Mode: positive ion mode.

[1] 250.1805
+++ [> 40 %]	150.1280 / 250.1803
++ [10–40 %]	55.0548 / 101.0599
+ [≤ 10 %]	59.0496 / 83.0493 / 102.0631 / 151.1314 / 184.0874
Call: Composition C15H24NO2+; not identified further. Confidence 1.00. Eluted at 162 s.
Peak assignments: 250.1803 C15H24NO2+ (precursor); 150.1280 C10H16N+; 101.0599 C5H9O2+; 83.0493 C5H7O+; 59.0496 C3H7O+; 55.0548 C4H7+

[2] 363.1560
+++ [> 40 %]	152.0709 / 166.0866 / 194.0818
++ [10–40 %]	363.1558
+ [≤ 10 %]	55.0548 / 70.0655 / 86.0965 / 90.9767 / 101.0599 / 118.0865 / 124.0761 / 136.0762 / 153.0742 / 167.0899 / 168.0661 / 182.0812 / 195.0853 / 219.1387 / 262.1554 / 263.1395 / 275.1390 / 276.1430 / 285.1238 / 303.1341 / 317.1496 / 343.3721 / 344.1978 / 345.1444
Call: Likely formula C18H22N2O6 ([M+H]+, ion C18H23N2O6+). Confidence 0.95. Eluted at 164 s.
Peak assignments: 363.1558 C18H23N2O6+ (precursor); 345.1444 C18H21N2O5+ loss of H2O; 303.1341 C16H19N2O4+ loss of C2H4O2; 275.1390 C15H19N2O3+ loss of C3H4O3; 263.1395 C14H19N2O3+; 194.0818 C10H12NO3+; 166.0866 C9H12NO2+; 152.0709 C8H10NO2+; 136.0762 C8H10NO+; 70.0655 C4H8N+; 55.0548 C4H7+

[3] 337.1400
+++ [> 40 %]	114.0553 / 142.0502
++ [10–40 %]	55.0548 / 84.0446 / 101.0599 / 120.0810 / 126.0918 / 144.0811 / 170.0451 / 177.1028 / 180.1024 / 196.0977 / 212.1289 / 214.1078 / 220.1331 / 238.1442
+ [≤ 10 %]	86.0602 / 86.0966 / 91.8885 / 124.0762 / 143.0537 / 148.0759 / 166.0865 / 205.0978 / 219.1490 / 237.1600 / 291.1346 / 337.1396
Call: Ion formula probably C16H21N2O6+. Confidence 0.51. Eluted at 167 s.
Peak assignments: 337.1396 C16H21N2O6+ (precursor); 291.1346 C15H19N2O4+ loss of CH2O2; 238.1442 C13H20NO3+ loss of C3HNO3; 237.1600 C13H21N2O2+ loss of C3O4; 220.1331 C13H18NO2+; 219.1490 C13H19N2O+; 214.1078 C10H16NO4+; 212.1289 C11H18NO3+; 205.0978 C11H13N2O2+; 196.0977 C10H14NO3+; 180.1024 C10H14NO2+; 177.1028 C10H13N2O+; 170.0451 C7H8NO4+; 166.0865 C9H12NO2+; 148.0759 C9H10NO+; 144.0811 C10H10N+; 142.0502 C6H8NO3+; 126.0918 C7H12NO+; 124.0762 C7H10NO+; 120.0810 C8H10N+; 114.0553 C5H8NO2+; 101.0599 C5H9O2+; 86.0966 C5H12N+; 86.0602 C4H8NO+; 84.0446 C4H6NO+; 55.0548 C4H7+

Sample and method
Sample origin: Homo sapiens
Mass spectrometer: Q Exactive
Preparation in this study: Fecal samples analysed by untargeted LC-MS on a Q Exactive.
Clinical group: inflammatory bowel disease
Material: feces
Data set: IBD Stool Samples Metabolomics
Accession: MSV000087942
